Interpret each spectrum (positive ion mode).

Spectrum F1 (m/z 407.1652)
strong (>30%): 204.0869 [C8H14NO5+] 138.0551 [C7H8NO2+] 126.0551 [C6H8NO2+] 186.0762 [C8H12NO4+] 168.0658 [C8H10NO3+]
medium (5-30%): 144.0656 [C6H10NO3+]
weak (<5%): 84.0447 [C4H6NO+]
Annotation: The ion is C16H27N2O10+. Class: Organooxygen compounds. (p = 1.00).

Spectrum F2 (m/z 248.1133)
strong (>30%): 83.0492 [C5H7O+ loss of C5H11NO5] 230.1024 [C10H16NO5+ loss of H2O] 120.0033 148.0607 [C5H10NO4+ loss of C5H8O2] 102.0553 [C4H8NO2+ loss of C6H10O4] 80.9480 130.0501 [C5H8NO3+ loss of C5H10O3] 85.0286 [C4H5O2+ loss of C6H13NO4]
medium (5-30%): 212.0919 [C10H14NO4+ loss of 2 H2O] 189.0758 [C8H13O5+ loss of C2H5NO] 248.1139 [C10H18NO6+ precursor] 84.0448 [C4H6NO+ loss of C6H12O5] 191.0397
weak (<5%): 231.1021
Annotation: C10H18NO6+; most likely C10H17NO6 as [M+H]+. No structure assigned. Class: Carboxylic acids and derivatives. (p = 0.98).
Structure candidates for C10H17NO6 [M+H]+, most likely first: 2-[(3-hydroxy-3-methylbutanoyl)amino]pentanedioic acid, CC(C)(O)CC(=O)NC(CCC(=O)O)C(=O)O: 15%; 2-[(2-methylpropan-2-yl)oxycarbonylamino]pentanedioic acid, CC(C)(C)OC(=O)NC(CCC(=O)O)C(=O)O: 3%; none of these: 82%

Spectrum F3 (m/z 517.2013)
strong (>30%): 280.0923 [C12H17NaO6+•]
medium (5-30%): 221.0186 [C9H5N2O5+] 104.1070 [C5H14NO+] 206.8937 281.0966 216.9232 80.9480 196.8653 254.8237 177.0249 264.8523
Annotation: C20H34N2NaO12+; most likely C10H17NO6 as [2M+Na]+. No structure assigned. Class: Carboxylic acids and derivatives. This ion alone may not settle the call. (p = 0.91).

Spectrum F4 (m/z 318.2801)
strong (>30%): 318.2794 [C21H36NO+ precursor]
medium (5-30%): 226.2167 [C14H28NO+ loss of C7H8] 91.0542 [C7H7+]
weak (<5%): 58.0654 [C3H8N+]
Annotation: C21H36NO+; most likely C21H36NO as [M]+. No structure assigned. Class: Benzene and substituted derivatives. (p = 0.94).
Structure candidates for C21H36NO [M]+, most likely first: CC(=O)CCCCCCCCCC[N+](C)(C)Cc1ccccc1 (in silico): 23%; none of these: 77%

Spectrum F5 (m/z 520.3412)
strong (>30%): 184.0736 [C5H15NO4P+]
Annotation: Lipid: LPC 18:2 (C26H50NO7P, [M+H]+). Double-bond position and branching are not determined.

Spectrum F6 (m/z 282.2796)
strong (>30%): 282.2794 [C18H36NO+ precursor]
medium (5-30%): 252.2687 [C17H34N+ loss of CH2O] 264.2691 [C18H34N+ loss of H2O]
weak (<5%): 95.0856 [C7H11+ loss of C11H25NO] 81.0700 [C6H9+] 97.1013 [C7H13+ loss of C11H23NO] 247.2416 [C18H31+ loss of H2O + NH3] 265.2514 109.1014 [C8H13+ loss of C10H23NO] 121.1011 [C9H13+ loss of C9H23NO] 83.0857 [C6H11+ loss of C12H25NO] 56.0498 [C3H6N+] 69.0701 [C5H9+] 135.1164 [C10H15+ loss of C8H21NO]
Annotation: The ion is C18H36NO+. (p = 1.00).

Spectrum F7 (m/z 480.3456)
strong (>30%): 339.2896 [C21H39O3+ loss of C3H12NO3P] 480.3459 [C24H51NO6P+ precursor]
medium (5-30%): 104.1070 [C5H14NO+] 62.0604 240.1002
weak (<5%): 155.0105 86.0965 [C5H12N+]
Annotation: [M+H]+ of C24H50NO6P. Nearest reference: LPC O-16:1; the fit is partial. The chain is known only by its carbons and double bonds. Belongs to ether lysophosphatidylcholine. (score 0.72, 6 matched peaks).

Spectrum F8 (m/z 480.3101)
strong (>30%): 339.2897 [C21H39O3+ loss of C2H8NO4P] 104.1072 [C5H14NO+]
medium (5-30%): 86.0967 [C5H12N+] 240.0991 [C8H19NO5P+] 184.0748 62.0605 [C2H8NO+] 331.8476 408.3358 181.0265 [C5H10O5P+] 444.2270
Annotation: The ion is C23H47NO7P+. Class: Glycerophospholipids. (p = 1.00).

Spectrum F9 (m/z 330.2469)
strong (>30%): 330.2464 [C18H36NO2S+ precursor]
medium (5-30%): 226.2529 [C15H32N+ loss of C3H4O2S] 312.3272 313.2205 [C18H33O2S+ loss of NH3] 284.2424 109.1015 [C8H13+]
weak (<5%): 69.0701 [C5H9+] 83.0856 [C6H11+] 60.0448 [C2H6NO+] 95.0857 [C7H11+] 81.0703 [C6H9+] 87.0266 [C4H7S+] 97.1012 [C7H13+] 76.0216 [C2H6NS+]
Annotation: C18H36NO2S+; most likely C18H35NO2S as [M+H]+. No structure assigned. Class: Carboxylic acids and derivatives. (p = 0.91).
Structure candidates for C18H35NO2S [M+H]+, most likely first: CCCCCCCCCCCCCCC1NC(C(=O)O)CS1 (in silico): 22%; none of these: 78%

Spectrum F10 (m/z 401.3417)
strong (>30%): 401.3414 [C27H45O2+ precursor]
medium (5-30%): 383.3315 [C27H43O+ loss of H2O]
weak (<5%): 365.3207 [C27H41+ loss of 2 H2O] 81.0699 [C6H9+] 175.1119 [C12H15O+] 95.0856 [C7H11+] 333.6761 145.1014 [C11H13+] 87.9378 109.1017 [C8H13+] 199.1471 146.8084 86.9587 80.8831
Annotation: The ion is C27H45O2+. Class: Steroids and steroid derivatives. (p = 1.00).

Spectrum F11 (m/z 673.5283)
strong (>30%): 184.0734 [C5H15NO4P+]
Annotation: C37H74N2O6P+; most likely C37H73N2O6P as [M+H]+. No structure assigned. Class: Sphingolipids. (p = 1.00).

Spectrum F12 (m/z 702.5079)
strong (>30%): 184.0735 [C5H15NO4P+]
Annotation: C38H73NO8P+; most likely C38H72NO8P as [M+H]+. No structure assigned. Class: Glycerophospholipids. (p = 0.92).

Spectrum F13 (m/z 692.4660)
strong (>30%): 385.2726
medium (5-30%): 308.1988 [C14H31NO4P+] 184.0733 [C5H15NO4P+] 59.0496 [C3H7O+] 474.2742 93.0703 [C7H9+] 155.1200 332.9071 205.0747 264.0485 131.0878 448.2683 206.9823
Annotation: The ion is C39H67NO7P+. Class: Glycerophospholipids. (p = 0.97).

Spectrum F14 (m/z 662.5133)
strong (>30%): 184.0735 [C5H15NO4P+]
Annotation: C36H73NO7P+; most likely C36H72NO7P as [M+H]+. No structure assigned. Class: Glycerophospholipids. (p = 0.94).

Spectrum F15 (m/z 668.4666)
strong (>30%): 361.2739 [C23H37O3+] 308.1992 [C14H31NO4P+]
medium (5-30%): 203.1794 [C15H23+] 435.8932 138.0817 121.1017 [C9H13+] 129.0548 [C6H9O3+] 78.8862 60.0590 55.0370
Annotation: The ion is C37H67NO7P+. Class: Glycerophospholipids. (p = 1.00).

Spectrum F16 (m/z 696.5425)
strong (>30%): 262.2533 [C18H32N+]
medium (5-30%): 516.4778 [C34H62NO2+ loss of C6H12O6] 250.2521 534.4929 338.2117 [C22H28NO2+] 53.0005 59.0494 [C3H7O+] 115.0749 [C6H11O2+]
weak (<5%): 453.8629 164.1807 155.9158 138.0690
Annotation: C40H74NO8+; most likely C40H73NO8 as [M+H]+. No structure assigned. Class: Sphingolipids. (p = 0.90).

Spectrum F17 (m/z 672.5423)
strong (>30%): 264.2689 [C18H34N+]
medium (5-30%): 236.2376 [C16H30N+] 492.4763 [C32H62NO2+ loss of C6H12O6] 462.4709 654.5241
weak (<5%): 252.2700 [C17H34N+] 313.3589
Annotation: Lipid: HexCer 18:1;O2/14:0 (C38H73NO8, [M+H]+).

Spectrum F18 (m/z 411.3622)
strong (>30%): 393.3525 [C29H45+ loss of H2O] 411.3630 [C29H47O+ precursor] 259.2064 [C18H27O+ loss of C11H20] 241.1951 [C18H25+ loss of C11H22O] 109.1013 [C8H13+]
medium (5-30%): 95.0857 [C7H11+] 187.1493 [C14H19+] 283.2411 159.1165 [C12H15+] 195.0764 229.1947 [C17H25+ loss of C12H22O] 135.1163 [C10H15+] 137.1325 [C10H17+] 238.2076
Annotation: The ion is C29H47O+. Class: Steroids and steroid derivatives. (p = 0.97).

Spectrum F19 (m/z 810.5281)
strong (>30%): 625.5197
medium (5-30%): 184.0731 589.2173 339.2896 [C21H39O3+] 569.8013 209.9335 129.1632 [C9H21+]
Annotation: PS 38:5, C44H76NO10P, [M+H]+; phosphatidylserine by its class-specific fragments.

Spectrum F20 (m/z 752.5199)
strong (>30%): 146.9819 [C2H5NaO4P+] 569.4548 184.0724 [C9H12O4+•] 693.4423
medium (5-30%): 752.5106 86.0965 [C5H12N+] 547.4760 [C38H61NO+•] 163.9251 237.8244 592.6899 309.3398 107.8760 68.0011 53.0283
Annotation: C40H76NNaO8P+; most likely C40H76NO8P as [M+Na]+. No structure assigned. Class: Glycerophospholipids. (p = 0.96).

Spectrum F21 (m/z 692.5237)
strong (>30%): 184.0735 [C5H15NO4P+]
Annotation: C37H75NO8P+; most likely C37H74NO8P as [M+H]+. No structure assigned. Class: Glycerophospholipids. (p = 0.99).

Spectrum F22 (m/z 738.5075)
strong (>30%): 597.4883 [C39H65O4+ loss of C2H8NO4P] 311.2588 [C19H35O3+]
medium (5-30%): 126.8485 628.9363 203.1802 [C15H23+] 81.0700 [C6H9+]
weak (<5%): 245.9880 161.8597
Annotation: PE 36:5, C41H72NO8P, [M+H]+; phosphatidylethanolamine by its class-specific fragments.

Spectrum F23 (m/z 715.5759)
strong (>30%): 184.0735 [C5H15NO4P+]
Annotation: SM 35:2;O2, C40H79N2O6P, [M+H]+; sphingomyelin by its class-specific fragments.

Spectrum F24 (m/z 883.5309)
strong (>30%): 283.0190 [C6H13NaO9P+]
medium (5-30%): 623.4987 883.5225 [C45H81NaO13P+ precursor] 601.5165 [C37H70NaO4+] 313.2725
weak (<5%): 282.9877
Annotation: Lipid PI 36:3 (C45H81O13P, [M+Na]+); chains and positions are not fixed. This ion alone may not settle the call. (p = 0.93).

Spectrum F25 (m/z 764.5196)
strong (>30%): 623.5035 [C41H67O4+ loss of C2H8NO4P] 339.2899 [C21H39O3+]
medium (5-30%): 184.0733 [C5H15NO4P+] 195.0035 95.0856 [C7H11+] 67.0542 [C5H7+] 709.3935
weak (<5%): 365.0150 563.6953 109.1009 [C8H13+] 81.0698 [C6H9+] 141.0333 133.1022 [C10H13+]
Annotation: The ion is C43H75NO8P+. Class: Glycerophospholipids. (p = 0.99).

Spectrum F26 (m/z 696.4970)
strong (>30%): 361.2735 [C23H37O3+] 336.2299 [C16H35NO4P+]
medium (5-30%): 119.0855 [C9H11+] 613.7388 59.0495 [C3H7O+] 131.0852 [C10H11+]
Annotation: The ion is C39H71NO7P+. Class: Glycerophospholipids. (p = 0.99).

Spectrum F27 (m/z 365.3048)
strong (>30%): 365.3054 [C23H41O3+ precursor]
medium (5-30%): 81.0700 [C6H9+] 95.0855 [C7H11+] 83.0857 [C6H11+] 109.1012 [C8H13+] 97.1014 [C7H13+] 69.0701 [C5H9+]
weak (<5%): 67.0546 [C5H7+] 121.1016 [C9H13+] 107.0857 [C8H11+] 149.1324 [C11H17+] 57.0339 [C3H5O+] 55.0547 [C4H7+] 85.1012 [C6H13+]
Annotation: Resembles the [M+H-H2O]+ spectrum of MG 18:1 (m/z 339.2894); the precursor differs by +C2H2. Ion formula C23H41O3+. Treat the relationship as a lead only.

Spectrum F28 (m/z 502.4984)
strong (>30%): 502.4981 [C34H64NO+ precursor] 264.2681 [C18H34N+]
medium (5-30%): 88.1122 [C5H14N+] 386.8378 164.9296 284.8883 144.0529 244.9739
Annotation: The ion is C34H64NO+. This ion alone may not settle the call. (p = 0.93).

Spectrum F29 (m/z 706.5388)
strong (>30%): 184.0735 [C5H15NO4P+]
Annotation: Lipid PC 30:0 (C38H76NO8P, [M+H]+); chains and positions are not fixed. (p = 0.93).

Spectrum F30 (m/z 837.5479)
strong (>30%): 577.5193 [C37H69O4+]
medium (5-30%): 341.3048 [C21H41O3+]
weak (<5%): 81.0700 [C6H9+] 135.1168 [C10H15+] 95.0857 [C7H11+]
Annotation: C43H82O13P+; most likely C43H81O13P as [M+H]+. No structure assigned. Class: Glycerophospholipids. (p = 0.97).

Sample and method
Organism or sample type: Homo sapiens
Instrument: Thermo Q Exactive Orbitrap
Material: LNCaP AI cells
Strain: LNCaP AI
Method: positive polarity, reversed-phase C18
Extract: butanol-methanol (1:1)
This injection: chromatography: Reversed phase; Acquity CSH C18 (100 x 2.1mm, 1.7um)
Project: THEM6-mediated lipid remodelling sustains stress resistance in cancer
